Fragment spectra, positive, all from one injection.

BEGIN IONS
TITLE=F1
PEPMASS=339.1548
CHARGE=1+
70.0654 103 C4H8N+
84.0809 164 C5H10N+
99.0442 118 C5H7O2+
117.0548 166 C5H9O3+
130.0866 79 C6H12NO2+
160.0759 789 C10H10NO+ (loss of C6H13NO5)
161.0792 129
177.1025 651 C10H13N2O+ (loss of C6H10O5)
321.1450 146 C16H21N2O5+ (loss of H2O)
339.1550 999 C16H23N2O6+ (precursor)
END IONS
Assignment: Likely formula C16H22N2O6 ([M+H]+, ion C16H23N2O6+). Confidence 0.95. Retention 44 s.

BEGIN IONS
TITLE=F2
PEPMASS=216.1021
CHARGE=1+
70.0654 122 C4H8N+ (loss of C9H6O2)
72.0811 162
93.0700 136 C7H9+ (loss of C6H5NO2)
95.0493 105 C6H7O+ (loss of C7H7NO)
96.0444 211 C5H6NO+ (loss of C8H8O)
111.0807 205 C7H11O+ (loss of C6H3NO)
114.0552 140 C5H8NO2+ (loss of C8H6)
121.0651 999 C8H9O+ (loss of C5H5NO)
181.0860 101
216.1021 202 C13H14NO2+ (precursor)
END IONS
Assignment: Ion formula C13H14NO2+; adduct and structure open. Confidence 0.92. Retention 55 s.

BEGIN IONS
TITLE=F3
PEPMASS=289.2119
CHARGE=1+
72.0811 136 C4H10N+
84.0809 380 C5H10N+
124.1124 140 C8H14N+ (loss of C6H15NO4)
130.0866 290 C6H12NO2+ (loss of C8H17NO2)
132.0659 217 C5H10NO3+ (loss of C9H19NO)
142.1229 148 C8H16NO+ (loss of C6H13NO3)
187.1445 180 C9H19N2O2+ (loss of C5H10O2)
205.1550 194 C9H21N2O3+ (loss of C5H8O)
271.2017 110 C14H27N2O3+ (loss of H2O)
289.2122 999 C14H29N2O4+ (precursor)
END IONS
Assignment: Likely formula C14H28N2O4 ([M+H]+, ion C14H29N2O4+). Confidence 0.91. Retention 66 s.

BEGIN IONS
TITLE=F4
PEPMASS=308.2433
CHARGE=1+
84.0809 250
86.0965 349
109.1014 176 C8H13+ (loss of C7H21NO5)
120.0810 807
123.0806 191 C8H11O+ (loss of C7H23NO4)
127.1120 259 C8H15O+ (loss of C7H19NO4)
151.1117 215 C10H15O+ (loss of C5H19NO4)
191.1183 622
209.1540 999 C13H21O2+ (loss of C2H13NO3)
227.1642 870 C13H23O3+ (loss of C2H11NO2)
END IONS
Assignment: Ion formula C15H34NO5+; adduct and structure open. Confidence 0.93. Retention 69 s.

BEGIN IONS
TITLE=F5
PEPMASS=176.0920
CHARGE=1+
95.0856 128
97.0649 999 C6H9O+ (loss of CH5NO3)
113.0598 462 C6H9O2+ (loss of CH5NO2)
123.0807 154
128.9510 165
141.0550 823 C7H9O3+ (loss of H2O + NH3)
141.0913 717
159.0653 341 C7H11O4+ (loss of NH3)
159.0760 137
172.9526 122
END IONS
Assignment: Ion formula C7H14NO4+; adduct and structure open. Confidence 0.95. Retention 48 s.

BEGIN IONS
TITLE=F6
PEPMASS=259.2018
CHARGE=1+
72.0811 999 C4H10N+ (loss of C9H17NO3)
84.0809 57 C5H10N+ (loss of C8H17NO3)
86.0965 115 C5H12N+ (loss of C8H15NO3)
107.0856 81 C8H11+ (loss of C5H16N2O3)
125.0964 171 C8H13O+ (loss of C5H14N2O2)
128.0709 412 C6H10NO2+ (loss of C7H17NO)
132.1022 87 C6H14NO2+ (loss of C7H13NO)
143.1069 248 C8H15O2+ (loss of C5H12N2O)
242.1751 68 C13H24NO3+ (loss of NH3)
259.2017 105 C13H27N2O3+ (precursor)
END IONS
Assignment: Likely formula C13H26N2O3 ([M+H]+, ion C13H27N2O3+). Confidence 0.96. Retention 59 s.
Possible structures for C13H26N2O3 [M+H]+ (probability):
- NCCCCNC(=O)CCCCCCCC(=O)O (in silico) 15%
- other 85%

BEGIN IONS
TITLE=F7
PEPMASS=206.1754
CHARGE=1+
97.1013 122 C7H13+ (loss of C3H11NO3)
107.0856 194 C8H11+ (loss of C2H13NO3)
125.0601 172
125.0964 457 C8H13O+ (loss of C2H11NO2)
143.1070 999 C8H15O2+ (loss of C2H9NO)
153.0548 225
155.1069 123
161.0598 151
171.0653 116
178.0502 190
END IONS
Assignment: Likely formula C10H20O3 ([M+NH4]+, ion C10H24NO3+). Confidence 0.95. Retention 56 s.

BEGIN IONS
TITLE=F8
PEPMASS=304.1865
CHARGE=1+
84.0809 220 C5H10N+
86.0965 999 C5H12N+
120.0658 70 C4H10NO3+ (loss of C9H16N2O2)
128.0709 89 C6H10NO2+ (loss of C7H16N2O3)
130.0866 94 C6H12NO2+ (loss of C7H14N2O3)
143.1182 318 C7H15N2O+ (loss of C6H11NO4)
157.1336 880 C8H17N2O+ (loss of C5H9NO4)
158.1368 76
185.1288 157 C9H17N2O2+ (loss of C4H9NO3)
187.1445 113 C9H19N2O2+ (loss of C4H7NO3)
END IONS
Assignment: Likely formula C13H25N3O5 ([M+H]+, ion C13H26N3O5+). Confidence 0.98. Retention 30 s.
Possible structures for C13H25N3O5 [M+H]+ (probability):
- Ile-Ala-Thr, CCC(C)C(N)C(=O)NC(C)C(=O)NC(C(=O)O)C(C)O 24%
- Leu-Ala-Thr, CC(C)CC(N)C(=O)NC(C)C(=O)NC(C(=O)O)C(C)O 6%
- other 70%

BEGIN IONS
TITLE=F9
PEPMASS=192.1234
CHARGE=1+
69.0702 108 C5H9+ (loss of C3H9NO4)
97.0649 382 C6H9O+ (loss of C2H9NO3)
101.0598 147 C5H9O2+ (loss of C3H9NO2)
111.0806 347 C7H11O+ (loss of CH7NO3)
115.0756 352 C6H11O2+ (loss of C2H7NO2)
129.0549 388 C6H9O3+ (loss of C2H9NO)
129.0913 103 C7H13O2+ (loss of CH5NO2)
139.0757 999 C8H11O2+ (loss of 2 H2O + NH3)
157.0860 753 C8H13O3+ (loss of H2O + NH3)
175.0967 126 C8H15O4+ (loss of NH3)
END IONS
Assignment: Likely formula C8H14O4 ([M+NH4]+, ion C8H18NO4+). Confidence 0.96. Retention 30 s.
Possible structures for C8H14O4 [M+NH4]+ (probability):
- Suberic acid, O=C(O)CCCCCCC(=O)O 35%
- other 65%

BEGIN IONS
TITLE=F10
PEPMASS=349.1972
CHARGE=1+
72.0810 345 C4H10N+
86.0965 143 C5H12N+
150.0915 593 C9H12NO+ (loss of C6H17NO6)
152.1072 169 C9H14NO+ (loss of C6H15NO6)
168.1021 143 C9H14NO2+ (loss of C6H15NO5)
186.1129 545 C9H16NO3+ (loss of C6H13NO4)
204.1233 140 C9H18NO4+ (loss of C6H11NO3)
267.1340 167 C13H19N2O4+ (loss of C2H10O3)
295.1653 999 C15H23N2O4+ (loss of 3 H2O)
296.1688 168
END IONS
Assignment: Likely formula C15H28N2O7 ([M+H]+, ion C15H29N2O7+). Confidence 0.92. Retention 31 s.

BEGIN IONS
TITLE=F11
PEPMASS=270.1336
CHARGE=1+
84.0809 146 C5H10N+ (loss of C8H10O5)
85.0650 125 C5H9O+ (loss of C8H11NO4)
87.0441 230 C4H7O2+ (loss of C9H13NO3)
89.0598 164 C4H9O2+ (loss of C9H11NO3)
103.0391 433 C4H7O3+ (loss of C9H13NO2)
140.0710 201 C7H10NO2+ (loss of C6H10O3)
165.0548 191 C9H9O3+ (loss of C4H11NO2)
224.1283 216 C12H18NO3+ (loss of CH2O2)
235.1176 150
270.1337 999 C13H20NO5+ (precursor)
END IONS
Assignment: Ion formula probably C13H20NO5+. Confidence 0.83. Retention 55 s.

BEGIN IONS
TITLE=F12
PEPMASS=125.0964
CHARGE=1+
55.0184 100 C3H3O+ (loss of C5H10)
55.0548 583 C4H7+ (loss of C4H6O)
69.0338 233 C4H5O+ (loss of C4H8)
79.0544 215 C6H7+ (loss of C2H6O)
81.0701 191 C6H9+ (loss of C2H4O)
83.0493 585 C5H7O+ (loss of C3H6)
83.0857 151 C6H11+ (loss of C2H2O)
84.9598 442
107.0856 999 C8H11+ (loss of H2O)
125.0964 707 C8H13O+ (precursor)
END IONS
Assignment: Ion formula probably C8H13O+. Confidence 0.89. Retention 54 s.

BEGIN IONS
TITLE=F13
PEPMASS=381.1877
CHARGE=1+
86.0965 471 C5H12N+
102.0552 400 C4H8NO2+
132.1023 474 C6H14NO2+
136.0762 214 C8H10NO+
173.1287 670 C8H17N2O2+
197.1291 521 C10H17N2O2+ (loss of C5H12O7)
219.1341 999 C9H19N2O4+ (loss of C6H10O5)
243.1341 590 C11H19N2O4+ (loss of C4H10O5)
261.1447 463 C11H21N2O5+ (loss of C4H8O4)
297.1450 278 C14H21N2O5+ (loss of CH8O4)
END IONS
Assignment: Likely formula C15H28N2O9 ([M+H]+, ion C15H29N2O9+). Likely class: Carboxylic acids and derivatives. Confidence 0.97. Retention 60 s.

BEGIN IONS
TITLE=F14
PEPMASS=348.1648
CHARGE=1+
85.0286 125 C4H5O2+
86.0966 143
116.0708 128
126.0553 132
132.1023 98
151.0756 999 C9H11O2+ (loss of C6H15NO6)
154.0502 106 C7H8NO3+ (loss of C8H18O5)
171.0766 110
189.0874 363
217.0821 267
END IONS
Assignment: Likely formula C15H22O8 ([M+NH4]+, ion C15H26NO8+). Confidence 0.98. Retention 59 s.

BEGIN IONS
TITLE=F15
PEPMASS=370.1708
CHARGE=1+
85.0285 693 C4H5O2+
97.0285 160 C5H5O2+
99.0441 110 C5H7O2+
103.0391 786 C4H7O3+
109.0287 86 C6H5O2+
127.0392 999 C6H7O3+
128.0425 67
145.0498 630 C6H9O4+
163.0600 323 C6H11O5+
307.1024 55 C12H19O9+ (loss of C2H9NO)
END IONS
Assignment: Likely formula C14H24O10 ([M+NH4]+, ion C14H28NO10+). Likely class: Saccharolipids. Confidence 0.99. Retention 67 s.
Possible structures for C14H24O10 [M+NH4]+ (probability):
- CCOC1OC(COC(=O)CC(C)(O)CC(=O)O)C(O)C(O)C1O 23%
- CCOC1OC(CO)C(OC(=O)CC(C)(O)CC(=O)O)C(O)C1O 7%
- other 70%

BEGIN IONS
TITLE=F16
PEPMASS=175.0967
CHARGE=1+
69.0702 309 C5H9+ (loss of C3H6O4)
70.0654 226
81.0336 489 C5H5O+ (loss of C3H10O3)
97.0648 794 C6H9O+ (loss of C2H6O3)
99.0441 466 C5H7O2+ (loss of C3H8O2)
111.0806 711 C7H11O+ (loss of CH2O2 + H2O)
115.0755 801 C6H11O2+ (loss of C2H4O2)
129.0548 338 C6H9O3+ (loss of C2H6O)
139.0757 999 C8H11O2+ (loss of 2 H2O)
157.0859 416 C8H13O3+ (loss of H2O)
END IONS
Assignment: Level 4: C8H14O4 | [M+H]+. Retention 32 s.

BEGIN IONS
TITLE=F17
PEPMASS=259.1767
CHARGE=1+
70.0655 214 C4H8N+ (loss of C7H15N3O3)
86.0965 474 C5H12N+ (loss of C6H11N3O3)
101.0711 341 C4H9N2O+ (loss of C7H14N2O2)
116.0707 169 C5H10NO2+ (loss of C6H13N3O)
132.1023 395 C6H14NO2+ (loss of C5H9N3O)
158.0925 346 C6H12N3O2+ (loss of C5H11NO)
175.1192 282 C6H15N4O2+ (loss of C5H8O)
200.1286 205 C10H18NO3+ (loss of CH5N3)
242.1500 223 C11H20N3O3+ (loss of NH3)
259.1765 999 C11H23N4O3+ (precursor)
END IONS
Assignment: Likely formula C11H22N4O3 ([M+H]+, ion C11H23N4O3+). Confidence 0.93. Retention 48 s.

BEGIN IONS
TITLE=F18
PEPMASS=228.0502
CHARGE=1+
70.0654 362
84.0445 410 C4H6NO+ (loss of C5H4O5)
84.0809 405
116.0708 259
138.0553 310 C7H8NO2+ (loss of C2H2O4)
139.0393 999 C7H7O3+ (loss of C2H3NO3)
141.1026 242
154.0500 465 C7H8NO3+ (loss of C2H2O3)
182.0451 325 C8H8NO4+ (loss of CH2O2)
228.0503 760 C9H10NO6+ (precursor)
END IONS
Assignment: Likely formula C9H9NO6 ([M+H]+, ion C9H10NO6+). Confidence 0.73. Retention 34 s.

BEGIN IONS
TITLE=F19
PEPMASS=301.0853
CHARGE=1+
72.0811 215 C4H10N+
86.0965 999 C5H12N+
116.0708 302 C5H10NO2+ (loss of C7H7NO3S)
138.0376 147 C7H8NS+ (loss of C5H9NO5)
184.0431 800 C8H10NO2S+ (loss of C4H7NO3)
185.1653 219
199.1810 147
255.0799 200 C11H15N2O3S+ (loss of CH2O2)
273.0904 261 C11H17N2O4S+ (loss of CO)
301.0854 415 C12H17N2O5S+ (precursor)
END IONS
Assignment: Likely formula C12H16N2O5S ([M+H]+, ion C12H17N2O5S+). Confidence 0.77. Retention 62 s.

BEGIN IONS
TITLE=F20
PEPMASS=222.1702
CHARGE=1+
97.0649 322 C6H9O+ (loss of C4H15NO3)
108.0445 213
120.0810 185
141.0914 999 C8H13O2+ (loss of C2H11NO2)
142.0946 117
158.0965 69
159.1016 170 C8H15O3+ (loss of C2H9NO)
176.1072 292
177.1118 93
178.0503 85
END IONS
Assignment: Likely formula C10H20O4 ([M+NH4]+, ion C10H24NO4+). Confidence 0.94. Retention 42 s.

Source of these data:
Species: Homo sapiens
Acquired on: Q Exactive
Study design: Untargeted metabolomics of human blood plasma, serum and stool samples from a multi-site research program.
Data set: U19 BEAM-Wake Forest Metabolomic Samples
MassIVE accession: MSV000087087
